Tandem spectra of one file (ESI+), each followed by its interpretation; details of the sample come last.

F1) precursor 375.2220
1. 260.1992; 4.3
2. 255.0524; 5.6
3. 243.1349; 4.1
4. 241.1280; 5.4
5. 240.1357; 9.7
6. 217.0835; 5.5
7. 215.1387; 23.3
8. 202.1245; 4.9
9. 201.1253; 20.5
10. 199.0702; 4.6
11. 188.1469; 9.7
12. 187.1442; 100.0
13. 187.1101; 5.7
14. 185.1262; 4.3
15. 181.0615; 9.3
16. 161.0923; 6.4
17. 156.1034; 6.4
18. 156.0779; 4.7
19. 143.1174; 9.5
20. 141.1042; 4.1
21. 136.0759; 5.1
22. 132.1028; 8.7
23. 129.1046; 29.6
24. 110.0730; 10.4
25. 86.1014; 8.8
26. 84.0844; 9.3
Ion C16H31N4O6+, likely [M+H]+ of C16H30N4O6; structure open. RT = 38 s.
Fragment ions: 132.1028 C6H14NO2+; 136.0759 C8H10NO+; 143.1174 C7H15N2O+; 156.0779 C6H10N3O2+; 161.0923 C6H13N2O3+; 181.0615 C8H9N2O3+ loss of C8H22N2O3; 187.1442 C9H19N2O2+ loss of C7H12N2O4; 201.1253 C12H15N3+•; 215.1387 C10H19N2O3+ loss of C6H12N2O3; 217.0835 C8H13N2O5+ loss of C8H18N2O; 240.1357 C11H18N3O3+ loss of C5H13NO3; 243.1349 C11H19N2O4+ loss of C5H12N2O2
Structure candidates for C16H30N4O6 [M+H]+, most likely first: CC(C)CC(NC(=O)C(N)C(C)O)C(=O)NC(C)C(=O)NC(C)C(=O)O (in silico), p=7%; CCC(C)C(NC(=O)C(N)C(C)O)C(=O)NC(C)C(=O)NC(C)C(=O)O (in silico), p=3%; not listed, p=90%

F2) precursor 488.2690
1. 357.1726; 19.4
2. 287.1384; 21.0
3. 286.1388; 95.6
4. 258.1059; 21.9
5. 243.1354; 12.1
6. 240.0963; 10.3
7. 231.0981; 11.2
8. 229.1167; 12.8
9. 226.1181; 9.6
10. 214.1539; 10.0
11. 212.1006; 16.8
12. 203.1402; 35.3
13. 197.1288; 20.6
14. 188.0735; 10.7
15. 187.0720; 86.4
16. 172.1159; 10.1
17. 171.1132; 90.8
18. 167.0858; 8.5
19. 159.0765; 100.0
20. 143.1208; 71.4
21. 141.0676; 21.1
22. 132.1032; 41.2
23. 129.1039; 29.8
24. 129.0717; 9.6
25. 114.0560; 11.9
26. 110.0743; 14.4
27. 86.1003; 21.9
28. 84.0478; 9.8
Ion C21H38N5O8+, likely [M+H]+ of C21H37N5O8; structure open. RT = 181 s.
Fragment ions: 114.0560 C5H8NO2+; 132.1032 C6H14NO2+; 159.0765 C6H11N2O3+; 167.0858 C13H11+; 171.1132 C8H15N2O2+; 187.0720 C7H11N2O4+; 197.1288 C10H17N2O2+; 203.1402 C9H19N2O3+; 214.1539 C10H20N3O2+; 226.1181 C10H16N3O3+; 229.1167 C8H15N5O3+•; 231.0981 C9H15N2O5+; 243.1354 C11H19N2O4+; 258.1059 C5H16N5O7+; 286.1388 C12H20N3O5+; 287.1384 C13H21NO6+•
Structure candidates for C21H37N5O8 [M+H]+, most likely first: CC(C)CC(NC(=O)C(C)NC(=O)C(CC(=O)O)NC(=O)C(C)NC(=O)C(N)C(C)C)C(=O)O (in silico), p=8%; CCC(C)C(NC(=O)C(C)NC(=O)C(CC(=O)O)NC(=O)C(C)NC(=O)C(N)C(C)C)C(=O)O (in silico), p=3%; not listed, p=89%

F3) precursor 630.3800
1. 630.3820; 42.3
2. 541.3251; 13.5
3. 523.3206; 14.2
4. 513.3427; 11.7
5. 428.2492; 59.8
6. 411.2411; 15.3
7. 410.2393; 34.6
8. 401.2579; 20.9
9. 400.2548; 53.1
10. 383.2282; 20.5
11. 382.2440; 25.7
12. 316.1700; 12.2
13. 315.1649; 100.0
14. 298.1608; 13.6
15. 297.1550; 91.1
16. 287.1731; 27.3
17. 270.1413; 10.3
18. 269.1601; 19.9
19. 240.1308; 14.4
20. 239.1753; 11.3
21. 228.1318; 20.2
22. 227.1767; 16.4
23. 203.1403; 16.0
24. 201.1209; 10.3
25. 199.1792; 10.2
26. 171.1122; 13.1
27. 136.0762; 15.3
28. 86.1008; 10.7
Ion C28H52N7O9+, likely [M+H]+ of C28H51N7O9; structure open. RT = 209 s.
Fragment ions: 136.0762 C8H10NO+; 171.1122 C8H15N2O2+; 203.1403 C9H19N2O3+; 227.1767 C12H23N2O2+; 228.1318 C5H18N5O5+; 239.1753 C13H23N2O2+; 240.1308 C6H18N5O5+; 270.1413 C7H20N5O6+; 541.3251 C26H45N4O8+ loss of C2H7N3O; 630.3820 C28H52N7O9+ (precursor)

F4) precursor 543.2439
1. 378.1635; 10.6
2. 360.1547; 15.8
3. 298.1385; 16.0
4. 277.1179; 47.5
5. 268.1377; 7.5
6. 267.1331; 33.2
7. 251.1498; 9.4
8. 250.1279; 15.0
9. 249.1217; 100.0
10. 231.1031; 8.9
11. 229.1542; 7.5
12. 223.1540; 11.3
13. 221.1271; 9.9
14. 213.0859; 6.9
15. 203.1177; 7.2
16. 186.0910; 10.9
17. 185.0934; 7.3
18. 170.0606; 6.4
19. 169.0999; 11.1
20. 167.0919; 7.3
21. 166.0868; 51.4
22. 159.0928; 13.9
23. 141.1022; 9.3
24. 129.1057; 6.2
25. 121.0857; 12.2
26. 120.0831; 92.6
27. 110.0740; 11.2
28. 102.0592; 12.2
Ion C27H35N4O8+, likely [M+H]+ of C27H34N4O8; structure open. RT = 213 s.
Fragment ions: 141.1022 C7H13N2O+; 159.0928 C10H11N2+; 166.0868 C9H12NO2+; 170.0606 C11H8NO+; 185.0934 C8H13N2O3+; 186.0910 C12H12NO+; 203.1177 C12H15N2O+; 223.1540 C10H23O5+; 229.1542 C11H21N2O3+; 231.1031 C14H15O3+; 267.1331 C13H19N2O4+; 277.1179 C14H17N2O4+; 298.1385 C13H20N3O5+; 360.1547 C18H22N3O5+ loss of C9H13NO3
Structure candidates for C27H34N4O8 [M+H]+, most likely first: CC(O)C(NC(=O)C(CCC(=O)O)NC(=O)C(N)Cc1ccccc1)C(=O)NC(Cc1ccccc1)C(=O)O (in silico), p=16%; not listed, p=84%

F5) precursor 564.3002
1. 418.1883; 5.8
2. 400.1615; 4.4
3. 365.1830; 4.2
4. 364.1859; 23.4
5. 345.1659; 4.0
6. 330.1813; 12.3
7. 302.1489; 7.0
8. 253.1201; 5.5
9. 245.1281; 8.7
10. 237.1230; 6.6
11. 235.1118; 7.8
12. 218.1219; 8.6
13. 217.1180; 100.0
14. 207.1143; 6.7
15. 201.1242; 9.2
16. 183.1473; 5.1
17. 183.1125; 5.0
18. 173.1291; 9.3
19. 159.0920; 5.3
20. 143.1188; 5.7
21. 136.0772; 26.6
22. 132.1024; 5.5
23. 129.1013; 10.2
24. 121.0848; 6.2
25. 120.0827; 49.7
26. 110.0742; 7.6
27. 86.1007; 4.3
Ion C27H42N5O8+, likely [M+H]+ of C27H41N5O8; structure open. Class: Polypeptides. RT = 215 s.
Fragment ions: 132.1024 C6H14NO2+; 143.1188 C7H15N2O+; 159.0920 C10H11N2+; 173.1291 C8H17N2O2+; 183.1125 C9H15N2O2+; 201.1242 C9H17N2O3+; 207.1143 C11H15N2O2+; 217.1180 C9H17N2O4+; 235.1118 C17H15O+; 237.1230 C12H17N2O3+; 245.1281 C14H17N2O2+; 253.1201 C12H17N2O4+; 302.1489 C16H20N3O3+; 330.1813 C18H24N3O3+; 345.1659 C15H25N2O7+; 364.1859 C18H26N3O5+; 365.1830 C17H25N4O5+ loss of C10H17NO3; 418.1883 C22H28NO7+ loss of C5H14N4O

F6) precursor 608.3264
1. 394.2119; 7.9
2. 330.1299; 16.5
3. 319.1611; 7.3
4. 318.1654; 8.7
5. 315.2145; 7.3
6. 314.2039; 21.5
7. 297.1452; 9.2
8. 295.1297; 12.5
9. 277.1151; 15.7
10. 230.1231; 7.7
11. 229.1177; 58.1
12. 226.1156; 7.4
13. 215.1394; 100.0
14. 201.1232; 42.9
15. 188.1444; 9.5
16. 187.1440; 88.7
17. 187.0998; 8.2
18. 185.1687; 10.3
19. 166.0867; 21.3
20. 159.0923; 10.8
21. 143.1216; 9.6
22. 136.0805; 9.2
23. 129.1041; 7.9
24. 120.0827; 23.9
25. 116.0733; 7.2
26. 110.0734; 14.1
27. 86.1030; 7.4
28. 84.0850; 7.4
Ion C29H46N5O9+, likely [M+H]+ of C29H45N5O9; structure open. Class: Carboxylic acids and derivatives. RT = 228 s.
Fragment ions: 159.0923 C10H11N2+; 166.0867 C9H12NO2+; 187.1440 C9H19N2O2+; 201.1232 C9H17N2O3+; 215.1394 C10H19N2O3+; 226.1156 C5H16N5O5+; 229.1177 C10H17N2O4+; 277.1151 C9H17N4O6+; 295.1297 C14H19N2O5+; 297.1452 C14H21N2O5+; 314.2039 C10H28N5O6+; 318.1654 C13H24N3O6+; 319.1611 C12H23N4O6+
Structure candidates for C29H45N5O9 [M+H]+, most likely first: CCC(C)C(NC(=O)C(N)C(C)O)C(=O)NC(C(=O)NC(CCC(=O)O)C(=O)NC(Cc1ccccc1)C(=O)O)C(C)C (in silico), p=9%; CC(C)CC(NC(=O)C(N)C(C)O)C(=O)NC(C(=O)NC(CCC(=O)O)C(=O)NC(Cc1ccccc1)C(=O)O)C(C)C (in silico), p=3%; not listed, p=88%

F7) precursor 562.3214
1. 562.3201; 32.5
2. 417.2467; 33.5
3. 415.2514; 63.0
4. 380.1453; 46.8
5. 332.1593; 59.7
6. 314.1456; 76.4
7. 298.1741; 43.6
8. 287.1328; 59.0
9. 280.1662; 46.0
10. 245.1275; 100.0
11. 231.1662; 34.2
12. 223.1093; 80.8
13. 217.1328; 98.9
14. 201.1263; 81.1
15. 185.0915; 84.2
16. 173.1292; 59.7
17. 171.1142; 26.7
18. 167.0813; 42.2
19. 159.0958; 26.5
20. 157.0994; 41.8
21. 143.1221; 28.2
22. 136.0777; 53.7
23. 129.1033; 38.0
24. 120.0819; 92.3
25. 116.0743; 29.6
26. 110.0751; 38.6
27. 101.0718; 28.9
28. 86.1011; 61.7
Ion C28H44N5O7+, likely [M+H]+ of C28H43N5O7; structure open. Class: Polypeptides. RT = 233 s.
Fragment ions: 101.0718 C4H9N2O+; 120.0819 C8H10N+; 129.1033 C6H13N2O+; 167.0813 C8H11N2O2+; 171.1142 C8H15N2O2+; 173.1292 C8H17N2O2+; 185.0915 C8H13N2O3+; 201.1263 C12H15N3+•; 223.1093 C11H15N2O3+; 280.1662 C14H22N3O3+; 287.1328 C20H17NO+•; 314.1456 C12H20N5O5+; 332.1593 C17H22N3O4+; 380.1453 C17H22N3O7+ loss of C11H22N2; 415.2514 C26H31N4O+ loss of C2H13NO6; 417.2467 C19H35N3O7+•; 562.3201 C28H44N5O7+ (precursor)
Structure candidates for C28H43N5O7 [M+H]+, most likely first: CCC(C)C(NC(=O)C(CO)NC(=O)C1CCCN1C(=O)C(N)Cc1ccccc1)C(=O)NC(C(=O)O)C(C)C (in silico), p=7%; CC(C)CC(NC(=O)C(CO)NC(=O)C1CCCN1C(=O)C(N)Cc1ccccc1)C(=O)NC(C(=O)O)C(C)C (in silico), p=5%; not listed, p=88%

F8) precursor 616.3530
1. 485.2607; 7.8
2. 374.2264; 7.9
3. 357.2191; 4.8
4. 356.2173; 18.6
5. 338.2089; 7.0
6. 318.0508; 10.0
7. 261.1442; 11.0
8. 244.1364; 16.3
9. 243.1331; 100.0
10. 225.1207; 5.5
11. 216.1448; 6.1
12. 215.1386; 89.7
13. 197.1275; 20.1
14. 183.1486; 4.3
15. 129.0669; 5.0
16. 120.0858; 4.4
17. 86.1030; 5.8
Ion C28H50N5O10+, likely [M+H]+ of C28H49N5O10; structure open. RT = 238 s.
Fragment ions: 129.0669 C5H9N2O2+; 183.1486 C10H19N2O+; 215.1386 C10H19N2O3+; 225.1207 C6H17N4O5+; 261.1442 C11H21N2O5+; 338.2089 C17H28N3O4+; 356.2173 C17H30N3O5+; 374.2264 C12H32N5O8+; 485.2607 C22H37N4O8+ loss of C6H13NO2

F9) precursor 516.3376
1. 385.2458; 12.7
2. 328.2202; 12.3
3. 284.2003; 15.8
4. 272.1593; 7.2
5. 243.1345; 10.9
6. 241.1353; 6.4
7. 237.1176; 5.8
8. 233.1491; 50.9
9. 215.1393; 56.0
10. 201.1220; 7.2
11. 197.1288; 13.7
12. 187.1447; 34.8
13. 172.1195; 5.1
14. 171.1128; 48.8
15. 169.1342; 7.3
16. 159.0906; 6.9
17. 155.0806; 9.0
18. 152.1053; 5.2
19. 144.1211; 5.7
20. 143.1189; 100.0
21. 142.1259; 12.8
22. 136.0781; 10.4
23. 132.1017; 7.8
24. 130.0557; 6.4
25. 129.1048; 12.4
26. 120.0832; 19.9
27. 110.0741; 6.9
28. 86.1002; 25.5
Ion C24H46N5O7+, likely [M+H]+ of C24H45N5O7; structure open. Class: Carboxylic acids and derivatives. RT = 242 s.
Fragment ions: 132.1017 C6H14NO2+; 143.1189 C7H15N2O+; 169.1342 C9H17N2O+; 171.1128 C8H15N2O2+; 172.1195 C6H14N5O+; 187.1447 C9H19N2O2+; 197.1288 C10H17N2O2+; 215.1393 C10H19N2O3+; 233.1491 C10H21N2O4+; 241.1353 C15H17N2O+; 243.1345 C11H19N2O4+; 272.1593 C12H22N3O4+; 328.2202 C11H30N5O6+ loss of C13H16O; 385.2458 C18H33N4O5+ loss of C6H13NO2

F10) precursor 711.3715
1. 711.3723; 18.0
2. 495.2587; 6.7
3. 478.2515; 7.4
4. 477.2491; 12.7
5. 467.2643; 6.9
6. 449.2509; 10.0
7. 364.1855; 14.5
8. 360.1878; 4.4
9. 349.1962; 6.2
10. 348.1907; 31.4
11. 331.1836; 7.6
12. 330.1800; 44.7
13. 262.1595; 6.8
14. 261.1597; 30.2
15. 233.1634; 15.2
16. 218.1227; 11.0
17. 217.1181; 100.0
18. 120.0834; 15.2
Ion C36H51N6O9+, likely [M+H]+ of C36H50N6O9; structure open. Class: Polypeptides. RT = 242 s.
Fragment ions: 217.1181 C9H17N2O4+; 261.1597 C15H21N2O2+; 262.1595 C19H20N+; 360.1878 C14H26N5O6+; 478.2515 C19H36N5O9+; 711.3723 C36H51N6O9+ (precursor)

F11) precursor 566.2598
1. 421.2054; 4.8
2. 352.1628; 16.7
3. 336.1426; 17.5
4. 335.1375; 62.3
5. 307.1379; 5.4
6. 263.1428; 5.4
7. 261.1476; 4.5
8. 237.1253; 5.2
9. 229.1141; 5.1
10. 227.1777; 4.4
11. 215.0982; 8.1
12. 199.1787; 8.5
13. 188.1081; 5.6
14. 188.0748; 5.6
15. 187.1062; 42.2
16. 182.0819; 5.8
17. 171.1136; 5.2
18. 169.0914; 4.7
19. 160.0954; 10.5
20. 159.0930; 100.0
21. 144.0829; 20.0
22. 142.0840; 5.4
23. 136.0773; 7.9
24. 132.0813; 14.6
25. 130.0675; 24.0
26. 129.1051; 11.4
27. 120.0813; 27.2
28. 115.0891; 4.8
Ion C29H36N5O7+, likely [M+H]+ of C29H35N5O7; structure open. Class: Polypeptides. RT = 252 s.
Fragment ions: 120.0813 C8H10N+; 132.0813 C9H10N+; 159.0930 C10H11N2+; 171.1136 C8H15N2O2+; 182.0819 C9H12NO3+; 215.0982 C4H15N4O6+; 229.1141 C5H17N4O6+; 237.1253 C12H17N2O3+; 263.1428 C19H19O+; 352.1628 C15H22N5O5+; 421.2054 C27H25N4O+ loss of C2H11NO6
Structure candidates for C29H35N5O7 [M+H]+, most likely first: CC(C)C(NC(=O)C(N)CC(=O)O)C(=O)NC(Cc1c[nH]c2ccccc12)C(=O)NC(Cc1ccccc1)C(=O)O (in silico), p=13%; CC(C)C(N)C(=O)NC(CC(=O)O)C(=O)NC(Cc1c[nH]c2ccccc12)C(=O)NC(Cc1ccccc1)C(=O)O (in silico), p=5%; not listed, p=82%

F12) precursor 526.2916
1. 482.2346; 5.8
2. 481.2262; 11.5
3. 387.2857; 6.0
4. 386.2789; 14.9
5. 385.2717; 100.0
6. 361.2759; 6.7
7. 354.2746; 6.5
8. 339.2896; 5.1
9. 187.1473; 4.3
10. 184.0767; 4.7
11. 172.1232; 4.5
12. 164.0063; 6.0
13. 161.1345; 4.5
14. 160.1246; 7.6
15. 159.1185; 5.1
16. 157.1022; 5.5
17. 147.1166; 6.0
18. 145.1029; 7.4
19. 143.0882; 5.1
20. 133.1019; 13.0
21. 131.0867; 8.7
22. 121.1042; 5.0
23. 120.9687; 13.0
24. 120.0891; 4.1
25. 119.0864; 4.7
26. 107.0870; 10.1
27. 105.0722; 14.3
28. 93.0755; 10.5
LPE 22:6, C27H44NO7P, [M+H]+; lysophosphatidylethanolamine by its class-specific fragments. RT = 384 s.
Fragment ions: 119.0864 C9H11+; 120.9687 C2H2O4P+; 131.0867 C10H11+; 133.1019 C10H13+; 147.1166 C11H15+; 157.1022 C12H13+; 184.0767 C12H10NO+; 187.1473 C14H19+; 339.2896 C21H39O3+ loss of C6H6NO4P; 361.2759 C23H37O3+ loss of C4H8NO4P

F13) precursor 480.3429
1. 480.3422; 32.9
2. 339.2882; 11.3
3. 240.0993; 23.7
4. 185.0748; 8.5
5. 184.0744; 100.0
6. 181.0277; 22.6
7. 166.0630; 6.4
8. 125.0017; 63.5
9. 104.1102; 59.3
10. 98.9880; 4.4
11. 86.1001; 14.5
Ion C24H51NO6P+, likely [M+H]+ of C24H50NO6P; structure open. Class: Glycerophospholipids. RT = 414 s.
Fragment ions: 166.0630 C5H13NO3P+; 184.0744 C5H15NO4P+; 240.0993 C8H19NO5P+; 339.2882 C21H39O3+ loss of C3H12NO3P; 480.3422 C24H51NO6P+ (precursor)

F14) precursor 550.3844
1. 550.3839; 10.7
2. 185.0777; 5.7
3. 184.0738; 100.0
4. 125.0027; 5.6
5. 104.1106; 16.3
[M+H]+ of LPC 20:1, C28H56NO7P. RT = 450 s.
Fragment ions: 184.0738 C5H15NO4P+; 550.3839 C28H57NO7P+ (precursor)

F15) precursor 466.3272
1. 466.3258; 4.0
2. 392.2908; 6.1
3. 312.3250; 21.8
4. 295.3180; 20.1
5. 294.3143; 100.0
Ion formula C23H49NO6P+; adduct and structure open. Class: Glycerophospholipids. RT = 452 s.
Fragment ions: 294.3143 C20H40N+ loss of C3H9O6P; 312.3250 C20H42NO+ loss of C3H7O5P; 392.2908 C20H43NO4P+ loss of C3H6O2; 466.3258 C23H49NO6P+ (precursor)

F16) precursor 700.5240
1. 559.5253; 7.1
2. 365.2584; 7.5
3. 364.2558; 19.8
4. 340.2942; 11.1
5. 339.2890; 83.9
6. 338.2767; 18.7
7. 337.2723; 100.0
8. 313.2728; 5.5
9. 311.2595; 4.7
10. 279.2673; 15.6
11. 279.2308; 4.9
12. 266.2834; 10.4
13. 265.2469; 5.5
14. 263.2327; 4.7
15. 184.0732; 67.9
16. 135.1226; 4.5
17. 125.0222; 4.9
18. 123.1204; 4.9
Ion formula C39H75NO7P+; adduct and structure open. Class: Glycerophospholipids. RT = 476 s.
Fragment ions: 184.0732 C5H15NO4P+; 266.2834 C18H36N+; 279.2308 C18H31O2+; 279.2673 C19H35O+; 311.2595 C19H35O3+; 313.2728 C19H37O3+; 337.2723 C21H37O3+; 339.2890 C21H39O3+

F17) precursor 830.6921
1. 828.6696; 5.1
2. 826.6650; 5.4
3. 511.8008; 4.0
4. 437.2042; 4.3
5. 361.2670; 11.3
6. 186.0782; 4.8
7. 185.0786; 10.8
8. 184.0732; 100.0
Lipid: PC O-40:1 (C48H96NO7P, [M+H]+). RT = 492 s.
Fragment ions: 184.0732 C5H15NO4P+

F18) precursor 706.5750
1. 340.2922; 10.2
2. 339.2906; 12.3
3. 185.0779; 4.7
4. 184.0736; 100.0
ether phosphatidylcholine; PC O-31:0; C39H80NO7P; [M+H]+. RT = 503 s.
Fragment ions: 184.0736 C5H15NO4P+; 339.2906 C21H39O3+

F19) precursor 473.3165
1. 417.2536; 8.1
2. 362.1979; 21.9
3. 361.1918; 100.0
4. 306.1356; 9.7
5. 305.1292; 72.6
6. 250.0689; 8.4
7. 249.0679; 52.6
Ion C29H46O3P+, likely [M+H]+ of C29H45O3P; structure open. Class: Benzene and substituted derivatives. RT = 586 s.
Fragment ions: 249.0679 C13H14O3P+; 305.1292 C17H22O3P+ loss of C12H24; 361.1918 C21H30O3P+ loss of C8H16; 417.2536 C25H38O3P+ loss of C4H8
Structure candidates for C29H45O3P [M+H]+, most likely first: CC(C)(C)c1ccc(OP(C)(=O)Oc2ccc(C(C)(C)C)cc2C(C)(C)C)c(C(C)(C)C)c1, p=25%; bis(2,4-ditert-butylphenyl) methyl phosphite, COP(Oc1ccc(C(C)(C)C)cc1C(C)(C)C)Oc1ccc(C(C)(C)C)cc1C(C)(C)C, p=14%; Cc1cc(C(C)(C)C)c(OP(O)Oc2ccc(C(C)(C)C)cc2C(C)(C)C)c(C(C)(C)C)c1, p=11%; not listed, p=50%

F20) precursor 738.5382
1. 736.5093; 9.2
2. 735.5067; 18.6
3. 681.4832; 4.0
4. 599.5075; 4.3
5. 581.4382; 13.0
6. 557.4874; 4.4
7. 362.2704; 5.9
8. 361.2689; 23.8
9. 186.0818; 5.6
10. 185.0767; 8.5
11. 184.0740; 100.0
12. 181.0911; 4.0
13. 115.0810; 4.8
[M+H]+ of PC O-34:5, C42H76NO7P (rule-based lipid annotation). RT = 591 s.
Fragment ions: 184.0740 C5H15NO4P+; 599.5075 C39H67O4+ loss of C3H10NO3P; 681.4832 C39H70O7P+ loss of C3H7N

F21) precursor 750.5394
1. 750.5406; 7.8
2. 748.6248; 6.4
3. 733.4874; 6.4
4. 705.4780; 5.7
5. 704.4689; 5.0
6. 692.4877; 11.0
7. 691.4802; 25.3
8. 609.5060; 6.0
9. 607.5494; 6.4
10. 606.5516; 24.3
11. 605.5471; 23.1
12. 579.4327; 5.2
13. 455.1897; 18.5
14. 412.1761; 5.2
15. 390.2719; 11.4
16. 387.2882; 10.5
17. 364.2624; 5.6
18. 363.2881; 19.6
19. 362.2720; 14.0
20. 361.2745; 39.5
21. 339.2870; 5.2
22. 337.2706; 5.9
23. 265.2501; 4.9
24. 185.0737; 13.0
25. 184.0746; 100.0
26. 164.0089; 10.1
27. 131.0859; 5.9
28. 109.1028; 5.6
Ion formula C41H78NNaO7P+; adduct and structure open. Class: Glycerophospholipids. Another ion of the same compound would help confirm this. RT = 595 s.
Fragment ions: 131.0859 C10H11+; 164.0089 C2H8NNaO4P+; 265.2501 C16H34NaO+; 337.2706 C19H38NaO3+; 339.2870 C19H40NaO3+; 361.2745 C23H37O3+; 750.5406 C41H78NNaO7P+ (precursor)

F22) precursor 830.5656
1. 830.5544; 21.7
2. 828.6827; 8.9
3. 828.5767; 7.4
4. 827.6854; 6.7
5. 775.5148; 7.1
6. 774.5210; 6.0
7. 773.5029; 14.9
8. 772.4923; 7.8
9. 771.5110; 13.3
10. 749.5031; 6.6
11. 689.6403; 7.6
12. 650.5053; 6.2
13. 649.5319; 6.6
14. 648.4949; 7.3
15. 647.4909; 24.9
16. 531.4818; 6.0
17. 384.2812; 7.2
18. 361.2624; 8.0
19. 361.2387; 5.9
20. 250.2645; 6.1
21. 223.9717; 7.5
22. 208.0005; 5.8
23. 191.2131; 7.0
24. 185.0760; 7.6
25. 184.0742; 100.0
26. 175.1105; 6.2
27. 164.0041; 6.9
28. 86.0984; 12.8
[M+H]+ of PC 40:8, C48H80NO8P (rule-based lipid annotation). Only the total of carbons and double bonds is known. RT = 611 s.
Fragment ions: 184.0742 C5H15NO4P+; 208.0005 C5H7NO6P+; 361.2387 C22H33O4+; 772.4923 C44H71NO8P+ loss of C4H10; 773.5029 C44H72NO8P+•

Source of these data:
Source: Homo sapiens
Acquired on: maXis
Material: sputum
Method: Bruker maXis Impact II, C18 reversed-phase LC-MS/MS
Extract: ethyl acetate and methanol
Clinical group: cystic fibrosis
Study: Longitudinal CF Sputum Samples
Repository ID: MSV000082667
